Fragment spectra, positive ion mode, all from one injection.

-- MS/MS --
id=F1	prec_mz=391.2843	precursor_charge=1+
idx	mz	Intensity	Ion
1	145.1014	44	C11H13+
2	149.1326	16	C11H17+
3	201.1642	9	C15H21+
4	215.1794	12	C16H23+
5	309.2576	100	C23H33+ loss of CH6O4
6	310.2610	26
7	337.2525	22	C24H33O+ loss of 3 H2O
8	355.2631	54	C24H35O2+ loss of 2 H2O
9	356.2665	15
10	373.2736	22	C24H37O3+ loss of H2O
Neutral formula C24H38O4 ([M+H]+); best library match 12-Ketolithocholic acid, SMILES C12CC(=O)C3(C)C(C(C)CCC(=O)O)CCC3C1CCC1CC(O)CCC12C. Belongs to Lipids and lipid-like molecules > Steroids and steroid derivatives. tR 279 s.

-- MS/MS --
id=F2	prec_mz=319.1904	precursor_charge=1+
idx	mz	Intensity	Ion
1	95.0856	22	C7H11+
2	149.0963	14	C10H13O+
3	155.1067	14	C9H15O2+
4	165.0912	100	C10H13O2+
5	166.0945	11
6	203.1072	17	C13H15O2+
7	283.1692	21	C19H23O2+ loss of 2 H2O
8	301.1800	21	C19H25O3+ loss of H2O
9	301.2165	12
10	319.1893	16	C19H27O4+ precursor
Ion formula C19H27O4+; adduct and structure open. Confidence 1.00. tR 258 s.

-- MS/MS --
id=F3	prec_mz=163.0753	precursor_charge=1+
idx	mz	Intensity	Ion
1	55.0547	27	C4H7+
2	57.0704	53
3	83.0857	10
4	85.0285	10	C4H5O2+ loss of C6H6
5	89.0598	57
6	100.0244	13
7	105.0337	88	C7H5O+ loss of C3H6O
8	113.9638	23
9	119.0495	65	C8H7O+ loss of C2H4O
10	163.0754	100	C10H11O2+ precursor
C10H11O2+; most likely C10H10O2 as [M+H]+. No structure assigned. Confidence 0.92. tR 319 s.
Ranked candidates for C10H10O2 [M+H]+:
- Benzoylacetone, CC(=O)CC(=O)c1ccccc1, p=0.33
- Allyl benzoate, C=CCOC(=O)c1ccccc1, p=0.26
- 2-methoxy-6,6a-dihydro-1aH-indeno[1,2-b]oxirene, COc1cccc2c1C1OC1C2, p=0.04
- not listed, p=0.37

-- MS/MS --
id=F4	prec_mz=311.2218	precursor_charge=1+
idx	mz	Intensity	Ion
1	57.0703	51	C4H9+
2	67.0545	39	C5H7+
3	81.0700	59	C6H9+
4	83.0492	53	C5H7O+
5	85.0649	44	C5H9O+
6	93.0699	47	C7H9+
7	97.1012	47	C7H13+
8	125.0964	63	C8H13O+
9	275.2006	100	C18H27O2+ loss of 2 H2O
10	293.2110	45	C18H29O3+ loss of H2O
Ion formula C18H31O4+; adduct and structure open. Likely class: Fatty Acyls. Confidence 1.00. tR 270 s.

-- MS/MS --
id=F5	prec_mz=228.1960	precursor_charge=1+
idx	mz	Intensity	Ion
1	67.0546	28	C5H7+
2	69.0702	21	C5H9+
3	81.0700	40	C6H9+
4	83.0856	42	C6H11+
5	95.0855	100	C7H11+
6	97.1012	31	C7H13+
7	109.1013	66	C8H13+
8	133.1015	23	C10H13+ loss of C3H13NO2
9	175.1483	74	C13H19+ loss of 2 H2O + NH3
10	193.1592	32	C13H21O+ loss of H2O + NH3
Ion formula C13H26NO2+; adduct and structure open. Likely class: Fatty Acyls. Confidence 1.00. tR 250 s.

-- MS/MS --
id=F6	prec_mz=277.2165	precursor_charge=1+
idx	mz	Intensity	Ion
1	67.0546	49	C5H7+
2	81.0700	77	C6H9+
3	93.0699	50	C7H9+
4	95.0856	82	C7H11+
5	107.0857	66	C8H11+
6	121.1015	76	C9H13+
7	125.0963	49	C8H13O+
8	135.1171	73	C10H15+
9	149.1327	60	C11H17+
10	277.2165	100	C18H29O2+ precursor
Ion formula C18H29O2+; adduct and structure open. Likely class: Fatty Acyls. Confidence 1.00. tR 260 s.

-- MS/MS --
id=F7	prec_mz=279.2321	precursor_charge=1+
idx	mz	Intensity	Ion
1	57.0704	46	C4H9+
2	67.0546	68	C5H7+
3	69.0702	42	C5H9+
4	81.0700	100	C6H9+
5	93.0698	41	C7H9+
6	95.0856	90	C7H11+
7	107.0858	39	C8H11+
8	109.1013	50	C8H13+
9	121.1013	35	C9H13+
10	279.2326	37	C18H31O2+ precursor
Ion formula C18H31O2+; adduct and structure open. Likely class: Fatty Acyls. Confidence 1.00. tR 312 s.

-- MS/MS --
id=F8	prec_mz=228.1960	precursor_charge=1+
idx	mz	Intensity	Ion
1	67.0546	39	C5H7+
2	69.0702	30	C5H9+
3	81.0700	42	C6H9+
4	83.0856	38	C6H11+
5	95.0856	100	C7H11+
6	97.1012	32	C7H13+
7	109.1014	81	C8H13+
8	133.1015	31	C10H13+ loss of C3H13NO2
9	149.0600	28
10	175.1484	46	C13H19+ loss of 2 H2O + NH3
Ion formula C13H26NO2+; adduct and structure open. Likely class: Fatty Acyls. Confidence 1.00. tR 294 s.

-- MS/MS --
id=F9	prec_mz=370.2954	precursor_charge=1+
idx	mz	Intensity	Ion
1	67.0546	14	C5H7+
2	81.0700	20	C6H9+
3	95.0856	24	C7H11+
4	119.0858	18	C9H11+
5	121.1014	21	C9H13+
6	133.1016	21	C10H13+
7	234.2217	100	C16H28N+
8	235.2251	18
9	252.2323	79	C16H30NO+
10	253.2354	14
Ion formula C21H40NO4+; adduct and structure open. Confidence 1.00. tR 252 s.

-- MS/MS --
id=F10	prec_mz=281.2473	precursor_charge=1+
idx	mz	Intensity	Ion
1	55.0547	44	C4H7+
2	57.0704	71	C4H9+
3	69.0702	100	C5H9+
4	71.0858	62	C5H11+
5	81.0701	98	C6H9+
6	83.0857	71	C6H11+
7	95.0856	92	C7H11+
8	97.1013	71	C7H13+
9	107.0856	37	C8H11+
10	109.1013	54	C8H13+
Ion formula C18H33O2+; adduct and structure open. Likely class: Fatty Acyls. Confidence 1.00. tR 305 s.

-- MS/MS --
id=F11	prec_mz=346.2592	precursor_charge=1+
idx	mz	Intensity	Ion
1	81.0700	18	C6H9+
2	95.0855	24	C7H11+
3	98.9842	21
4	109.1013	21	C8H13+
5	133.1014	18	C10H13+
6	247.2058	42	C17H27O+ loss of CH9NO4
7	265.2162	100	C17H29O2+ loss of CH7NO3
8	266.2195	22
9	293.2111	41	C18H29O3+ loss of 2 H2O + NH3
10	301.1796	30
C18H36NO5+; most likely C18H32O5 as [M+NH4]+. No structure assigned. Confidence 0.94. tR 276 s.

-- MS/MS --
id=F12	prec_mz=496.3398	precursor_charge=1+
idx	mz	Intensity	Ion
1	60.0812	5	C3H10N+
2	86.0965	17	C5H12N+
3	89.0598	4
4	104.1071	100	C5H14NO+
5	105.1104	4
6	125.0001	5	C2H6O4P+
7	165.0912	12	C10H13O2+
8	184.0737	99	C5H15NO4P+
9	185.0772	5
10	496.3405	9	C24H51NO7P+ precursor
Fragments are those of a lysophosphatidylcholine. Mass fits LPC 16:0, C24H50NO7P, as [M+H]+. tR 317 s.

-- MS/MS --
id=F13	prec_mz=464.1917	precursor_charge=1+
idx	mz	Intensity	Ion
1	89.0598	19	C4H9O2+
2	105.0336	12	C7H5O+
3	149.0236	52	C8H5O3+
4	149.0599	100	C9H9O2+
5	150.0269	4
6	150.0633	9
7	193.0865	18	C11H13O3+
C23H30NO9+; most likely C23H26O9 as [M+NH4]+. No structure assigned. Likely class: Benzene and substituted derivatives. Confidence 0.99. tR 257 s.
Ranked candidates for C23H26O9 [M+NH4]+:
- O=C(OCCOCCOC(=O)c1ccccc1C(=O)OCCOCCO)c1ccccc1 (in silico), p=0.23
- not listed, p=0.77

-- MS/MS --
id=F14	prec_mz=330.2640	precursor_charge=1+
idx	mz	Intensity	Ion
1	67.0546	71	C5H7+
2	69.0702	43	C5H9+
3	81.0700	100	C6H9+
4	93.0699	66	C7H9+
5	95.0856	71	C7H11+
6	107.0856	47	C8H11+
7	109.1014	70	C8H13+
8	155.1068	54	C9H15O2+
9	173.1175	60	C9H17O3+
10	277.2163	98	C18H29O2+ loss of 2 H2O + NH3
C18H36NO4+; most likely C18H32O4 as [M+NH4]+. No structure assigned. Confidence 0.98. tR 293 s.

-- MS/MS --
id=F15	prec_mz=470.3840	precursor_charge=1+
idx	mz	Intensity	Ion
1	81.0701	19	C6H9+
2	109.1014	29	C8H13+
3	145.1015	20	C11H13+
4	159.1169	18	C12H15+
5	363.3049	16
6	381.3153	100	C27H41O+ loss of H11NO4
7	382.3189	31
8	399.3259	95	C27H43O2+ loss of H9NO3
9	400.3295	32
10	417.3366	49	C27H45O3+ loss of 2 H2O + NH3
C27H52NO5+; most likely C27H48O5 as [M+NH4]+. No structure assigned. Likely class: Steroids and steroid derivatives. Confidence 0.99. tR 260 s.
Ranked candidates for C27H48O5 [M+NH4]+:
- 5beta-Bufol, CC(CCCC(C)(O)CO)C1CCC2C3C(O)CC4CC(O)CCC4(C)C3CC(O)C12C, p=0.14
- 5b-Cholestane-3a,7a,12a,24,25-pentol, CC(CCC(O)C(C)(C)O)C1CCC2C3C(O)CC4CC(O)CCC4(C)C3CC(O)C12C, p=0.08
- 5b-Cholestane-3a,7a,12a,23R,25-pentol, CC(CC(O)CC(C)(C)O)C1CCC2C3C(O)CC4CC(O)CCC4(C)C3CC(O)C12C, p=0.05
- 5beta-cholestane-3alpha,7alpha,12alpha,24,26-pentol, CC(CO)C(O)CCC(C)C1CCC2C3C(O)CC4CC(O)CCC4(C)C3CC(O)C12C, p=0.04
- not listed, p=0.69

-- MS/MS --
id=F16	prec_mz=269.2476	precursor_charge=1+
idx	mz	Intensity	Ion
1	67.0546	46	C5H7+
2	69.0702	49	C5H9+
3	81.0700	84	C6H9+
4	83.0856	38	C6H11+
5	87.0442	58	C4H7O2+
6	93.0700	39	C7H9+
7	95.0856	100	C7H11+
8	109.1013	37	C8H13+
9	121.1014	84	C9H13+
10	135.1172	61	C10H15+
Ion formula C17H33O2+; adduct and structure open. Confidence 1.00. tR 319 s.

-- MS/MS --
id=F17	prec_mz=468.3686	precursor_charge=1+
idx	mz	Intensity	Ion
1	81.0701	9	C6H9+
2	95.0856	9	C7H11+
3	133.1016	9	C10H13+
4	145.1015	19	C11H13+
5	159.1169	12	C12H15+
6	213.1642	10	C16H21+
7	397.3104	100	C27H41O2+ loss of H9NO3
8	398.3137	34
9	415.3209	32	C27H43O3+ loss of 2 H2O + NH3
10	416.3241	11
[M+NH4]+ of trihydroxycholestanoic acid (C27H46O5); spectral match. CC(CCCC(C)C1CCC2C3C(O)CC4CC(O)CCC4(C)C3CC(O)C12C)C(=O)O. Belongs to Lipids and lipid-like molecules / Steroids and steroid derivatives. tR 297 s.

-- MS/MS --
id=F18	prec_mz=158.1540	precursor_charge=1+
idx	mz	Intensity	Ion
1	57.0703	8	C4H9+
2	97.0077	4
3	97.0649	3
4	102.0914	38	C5H12NO+ loss of C4H8
5	106.9921	11
6	113.9639	6
7	125.0028	9
8	128.9510	3
9	131.9745	4
10	158.1540	100	C9H20NO+ precursor
Ion formula C9H20NO+; adduct and structure open. Confidence 1.00. tR 246 s.

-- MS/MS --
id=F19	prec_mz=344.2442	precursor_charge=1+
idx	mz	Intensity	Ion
1	81.0701	21	C6H9+
2	89.0598	24
3	121.1014	25	C9H13+
4	240.2323	70	C15H30NO+
5	241.2357	22
6	263.2007	27	C17H27O2+ loss of CH7NO3
7	273.1851	68	C18H25O2+ loss of H9NO3
8	291.1956	100	C18H27O3+ loss of 2 H2O + NH3
9	292.1992	21
10	309.2060	40	C18H29O4+ loss of H2O + NH3
Ion formula C18H34NO5+; adduct and structure open. Confidence 0.99. tR 265 s.

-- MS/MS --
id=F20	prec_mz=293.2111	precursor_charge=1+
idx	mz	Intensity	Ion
1	81.0700	31	C6H9+
2	90.9767	51
3	95.0492	50	C6H7O+
4	95.0855	24	C7H11+
5	109.1014	23	C8H13+
6	151.1119	100	C10H15O+
7	165.1278	18	C11H17O+
8	275.2006	21	C18H27O2+ loss of H2O
9	277.2163	21
10	293.2110	84	C18H29O3+ precursor
Ion formula C18H29O3+; adduct and structure open. Confidence 1.00. tR 310 s.

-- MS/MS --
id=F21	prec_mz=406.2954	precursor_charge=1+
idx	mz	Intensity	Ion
1	145.1015	16	C11H13+
2	147.1171	37	C11H15+
3	307.2422	9	C23H31+ loss of CH9NO4
4	309.2579	11	C23H33+ loss of CH7NO4
5	325.2527	74	C23H33O+ loss of CH7NO3
6	326.2560	20
7	353.2476	20	C24H33O2+ loss of 2 H2O + NH3
8	371.2582	100	C24H35O3+ loss of H2O + NH3
9	372.2616	28
10	389.2688	19	C24H37O4+ loss of NH3
Ion formula C24H40NO4+; adduct and structure open. Likely class: Steroids and steroid derivatives. Confidence 1.00. tR 286 s.

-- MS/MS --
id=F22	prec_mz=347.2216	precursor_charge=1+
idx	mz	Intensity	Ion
1	81.0701	22	C6H9+
2	95.0856	30	C7H11+
3	107.0857	18	C8H11+
4	109.1013	20	C8H13+
5	149.0963	17	C10H13O+
6	151.0755	16	C9H11O2+
7	165.0912	100	C10H13O2+
8	203.1072	48	C13H15O2+
9	329.2112	27	C21H29O3+ loss of H2O
10	347.2209	28	C21H31O4+ precursor
C21H31O4+; most likely C21H30O4 as [M+H]+. No structure assigned. Confidence 0.83. tR 285 s.
Ranked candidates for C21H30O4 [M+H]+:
- Cc1c(C)c2c(c(C)c1O)C=CC(C)(CCCC(C)CCC(=O)O)O2 (in silico), p=0.15
- not listed, p=0.85

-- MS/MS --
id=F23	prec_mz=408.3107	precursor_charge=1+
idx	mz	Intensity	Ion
1	145.1014	37	C11H13+
2	149.1326	14	C11H17+
3	309.2577	100	C23H33+ loss of CH9NO4
4	310.2611	26
5	337.2527	22	C24H33O+ loss of H9NO3
6	355.2632	74	C24H35O2+ loss of 2 H2O + NH3
7	356.2666	21
8	373.2738	72	C24H37O3+ loss of H2O + NH3
9	374.2771	21
10	391.2844	21	C24H39O4+ loss of NH3
Tentative: 12-Ketolithocholic acid (C24H38O4, [M+NH4]+), CC(CCC(=O)O)C1CCC2C3CCC4CC(O)CCC4(C)C3CC(=O)C12C, or a close isomer. (Lipids and lipid-like molecules > Steroids and steroid derivatives). tR 281 s.

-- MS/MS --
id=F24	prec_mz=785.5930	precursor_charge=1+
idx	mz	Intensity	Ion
1	135.1171	7	C10H15+
2	161.1325	6	C12H17+
3	195.1384	7	C12H19O2+
4	215.1795	9	C16H23+
5	221.1536	7	C14H21O2+
6	243.2107	6	C18H27+
7	321.2576	7	C24H33+
8	339.2682	14	C24H35O+
9	357.2788	100	C24H37O2+
10	358.2821	25
Ion formula C48H81O8+; adduct and structure open. Likely class: Steroids and steroid derivatives. Confidence 1.00. tR 296 s.
Ranked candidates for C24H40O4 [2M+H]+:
- Deoxycholic acid, CC(CCC(=O)O)C1CCC2C3CCC4CC(O)CCC4(C)C3CC(O)C12C, p=0.30
- ChenoDeoxyCholic acid, CC(CCC(=O)O)C1CCC2C3C(O)CC4CC(O)CCC4(C)C3CCC12C, p=0.13
- Hyodeoxycholic acid, CC(CCC(=O)O)C1CCC2C3CC(O)C4CC(O)CCC4(C)C3CCC12C, p=0.05
- CC(CCC(=O)O)C1CCC2C3CCC4CC(O)CCC4(C)C3C(O)CC12C, p=0.04
- 1beta,3alpha-Dihydroxy-5beta-cholan-24-oic Acid, CC(CCC(=O)O)C1CCC2C3CCC4CC(O)CC(O)C4(C)C3CCC12C, p=0.03
- not listed, p=0.45

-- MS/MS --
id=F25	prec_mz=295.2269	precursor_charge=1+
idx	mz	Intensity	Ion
1	57.0704	78	C4H9+
2	67.0546	58	C5H7+
3	81.0701	100	C6H9+
4	93.0700	64	C7H9+
5	95.0856	93	C7H11+
6	109.1014	72	C8H13+
7	121.1014	72	C9H13+
8	135.1171	60	C10H15+
9	137.0965	62	C9H13O+
10	277.2162	97	C18H29O2+ loss of H2O
Ion formula C18H31O3+; adduct and structure open. Confidence 1.00. tR 277 s.

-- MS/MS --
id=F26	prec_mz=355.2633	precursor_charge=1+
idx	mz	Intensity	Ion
1	81.0700	12	C6H9+
2	95.0855	12	C7H11+
3	145.1014	66	C11H13+
4	147.1170	11	C11H15+
5	149.1326	27	C11H17+
6	238.2529	17
7	309.2577	100	C23H33+ loss of CH2O2
8	310.2610	29
9	337.2526	13	C24H33O+ loss of H2O
10	355.2632	72	C24H35O2+ precursor
Ion formula C24H35O2+; adduct and structure open. Likely class: Steroids and steroid derivatives. Possibly formed in the source. Confidence 1.00. tR 279 s.

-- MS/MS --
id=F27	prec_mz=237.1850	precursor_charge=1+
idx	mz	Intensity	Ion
1	59.0496	48	C3H7O+
2	67.0546	54	C5H7+
3	71.0494	39	C4H7O+
4	81.0700	72	C6H9+
5	95.0856	54	C7H11+
6	105.0337	80	C7H5O+
7	107.0857	38	C8H11+
8	127.1120	77	C8H15O+
9	151.1119	100	C10H15O+ loss of C5H10O
10	163.0753	90
C15H25O2+; most likely C15H24O2 as [M+H]+. No structure assigned. Confidence 0.93. tR 263 s.

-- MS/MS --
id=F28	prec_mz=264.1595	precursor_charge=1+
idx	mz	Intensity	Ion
1	123.0806	12	C8H11O+
2	125.0600	12	C7H9O2+
3	134.0967	54	C9H12N+
4	137.0965	10	C9H13O+
5	146.0966	12	C10H12N+
6	165.0911	47	C10H13O2+ loss of C5H9NO
7	183.1019	85	C10H15O3+ loss of C5H7N
8	184.1053	10
9	246.1488	18	C15H20NO2+ loss of H2O
10	264.1594	100	C15H22NO3+ precursor
Ion formula C15H22NO3+; adduct and structure open. Confidence 0.99. tR 249 s.

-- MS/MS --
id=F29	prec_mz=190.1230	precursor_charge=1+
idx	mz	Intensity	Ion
1	108.0446	12	C6H6NO+ loss of C6H10
2	108.0809	45	C7H10N+ loss of C5H6O
3	109.0650	100	C7H9O+ loss of C5H7N
4	128.0196	16
5	131.0857	11	C10H11+ loss of C2H5NO
6	132.0811	87	C9H10N+ loss of C3H6O
7	146.0967	43	C10H12N+ loss of C2H4O
8	148.1123	57	C10H14N+ loss of C2H2O
9	172.1122	63	C12H14N+ loss of H2O
10	190.1230	63	C12H16NO+ precursor
C12H16NO+; most likely C12H15NO as [M+H]+. No structure assigned. Confidence 0.89. tR 251 s.

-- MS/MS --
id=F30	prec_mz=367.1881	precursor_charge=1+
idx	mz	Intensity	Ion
1	134.9844	7	C3H4O4P+
2	152.9949	22	C3H6O5P+
3	162.9791	17	C4H4O5P+
4	180.9899	100	C4H6O6P+
5	181.9931	4
6	237.0523	9	C8H14O6P+
7	255.0628	5	C8H16O7P+
C16H32O7P+; most likely C16H31O7P as [M+H]+. No structure assigned. Likely class: Organic phosphonic acids and derivatives. Confidence 0.94. tR 285 s.
Ranked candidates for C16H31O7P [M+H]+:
- CCCCOC(=O)CC(C(=O)O)P(=O)(OCCCC)OCCCC (in silico), p=0.07
- CCCCOC(=O)CC(C(=O)OCCCC)P(=O)(OCC)OCC (in silico), p=0.05
- not listed, p=0.88

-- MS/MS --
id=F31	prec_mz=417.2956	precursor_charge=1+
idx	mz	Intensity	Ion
1	60.0448	14	C2H6NO+
2	95.0855	11	C7H11+
3	106.0501	45	C3H8NO3+
4	116.0346	14	C4H6NO3+
5	119.0858	13	C9H11+
6	145.0611	100	C5H9N2O3+
7	237.2215	25	C16H29O+
8	284.2586	13	C17H34NO2+
9	312.2533	23	C18H34NO3+
10	399.2857	16	C21H39N2O5+ loss of H2O
C21H41N2O6+; most likely C21H40N2O6 as [M+H]+. No structure assigned. Likely class: Carboxylic acids and derivatives. Confidence 0.98. tR 309 s.
Ranked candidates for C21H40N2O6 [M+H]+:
- CCCCCCCCCCCCCC(O)CC(=O)NCC(=O)NC(CO)C(=O)O (in silico), p=0.15
- CC(C)CCCCCCCCCCC(O)CC(=O)NCC(=O)NC(CO)C(=O)O (in silico), p=0.06
- not listed, p=0.79

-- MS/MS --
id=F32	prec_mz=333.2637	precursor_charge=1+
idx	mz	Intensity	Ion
1	57.0703	46	C4H9+
2	60.0448	50
3	67.0546	74	C5H7+
4	81.0700	98	C6H9+
5	93.0700	38	C7H9+
6	95.0856	84	C7H11+
7	109.1013	74	C8H13+
8	121.1013	52	C9H13+
9	173.1174	40	C9H17O3+
10	279.2320	100	C18H31O2+ loss of 3 H2O
C18H37O5+; most likely C18H36O5 as [M+H]+. No structure assigned. Likely class: Fatty Acyls. Confidence 0.94. tR 266 s.
Ranked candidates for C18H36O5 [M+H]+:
- CCCCCC(O)C(O)CC(O)CCCCCCCCC(=O)O (in silico), p=0.05
- 9,10,13-trihydroxystearic acid, CCCCCC(O)CCC(O)C(O)CCCCCCCC(=O)O, p=0.04
- 9,12,13-trihydroxyoctadecanoic acid, CCCCCC(O)C(O)CCC(O)CCCCCCCC(=O)O (in silico), p=0.03
- not listed, p=0.88

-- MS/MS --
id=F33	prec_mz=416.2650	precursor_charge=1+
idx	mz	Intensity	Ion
1	81.0700	21	C6H9+
2	85.0649	29	C5H9O+
3	99.0441	100	C5H7O2+
4	101.0599	31	C5H9O2+
5	113.0599	34	C6H9O2+
6	133.1016	41	C10H13+
7	147.1173	26	C11H15+
8	175.1120	47	C12H15O+
9	193.1228	60	C12H17O2+
10	211.1332	93	C12H19O3+
C21H38NO7+; most likely C21H34O7 as [M+NH4]+. No structure assigned. Confidence 0.96. tR 256 s.

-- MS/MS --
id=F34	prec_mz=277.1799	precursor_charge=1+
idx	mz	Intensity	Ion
1	67.0546	20	C5H7+
2	81.0700	35	C6H9+
3	93.0700	17	C7H9+
4	95.0856	40	C7H11+
5	107.0857	20	C8H11+
6	109.1014	21	C8H13+
7	121.1014	17	C9H13+
8	135.1171	21	C10H15+
9	137.0601	100	C8H9O2+
10	277.1786	18	C17H25O3+ precursor
Ion formula C17H25O3+; adduct and structure open. Confidence 1.00. tR 262 s.

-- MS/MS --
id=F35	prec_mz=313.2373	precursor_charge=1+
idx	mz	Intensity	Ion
1	67.0546	39	C5H7+
2	81.0701	65	C6H9+
3	95.0856	59	C7H11+
4	107.0857	36	C8H11+
5	109.1013	42	C8H13+
6	125.0964	41	C8H13O+
7	133.1015	36	C10H13+
8	149.0601	50	C9H9O2+
9	277.2164	86	C18H29O2+ loss of 2 H2O
10	295.2269	100	C18H31O3+ loss of H2O
Ion formula C18H33O4+; adduct and structure open. Confidence 1.00. tR 289 s.

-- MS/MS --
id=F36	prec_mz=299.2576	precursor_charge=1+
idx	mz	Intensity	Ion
1	57.0704	68	C4H9+
2	69.0702	58	C5H9+
3	71.0858	69	C5H11+
4	81.0701	94	C6H9+
5	83.0857	73	C6H11+
6	89.0598	57
7	95.0856	100	C7H11+
8	97.1013	65	C7H13+
9	109.1014	48	C8H13+
10	282.2793	99
Ion formula C18H35O3+; adduct and structure open. Confidence 1.00. tR 305 s.

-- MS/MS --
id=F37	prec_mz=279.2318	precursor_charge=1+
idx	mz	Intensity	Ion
1	67.0546	64	C5H7+
2	81.0701	100	C6H9+
3	93.0700	27	C7H9+
4	95.0856	92	C7H11+
5	105.0337	24	C7H5O+
6	107.0857	27	C8H11+
7	109.1014	35	C8H13+
8	121.1014	41	C9H13+
9	123.1170	24	C9H15+
10	279.2319	39	C18H31O2+ precursor
Ion formula C18H31O2+; adduct and structure open. Likely class: Fatty Acyls. Confidence 1.00. tR 282 s.

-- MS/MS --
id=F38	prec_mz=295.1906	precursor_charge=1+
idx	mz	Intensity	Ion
1	81.0701	34	C6H9+
2	95.0856	35	C7H11+
3	107.0856	21	C8H11+
4	121.1014	30	C9H13+
5	125.0964	26	C8H13O+
6	135.1172	22	C10H15+
7	137.0602	100	C8H9O2+
8	209.1175	29	C12H17O3+ loss of C5H10O
9	277.1799	47	C17H25O3+ loss of H2O
10	277.2161	20
Ion formula C17H27O4+; adduct and structure open. Confidence 0.99. tR 262 s.

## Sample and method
Organism: Homo sapiens
Mass spectrometer: Q Exactive
Study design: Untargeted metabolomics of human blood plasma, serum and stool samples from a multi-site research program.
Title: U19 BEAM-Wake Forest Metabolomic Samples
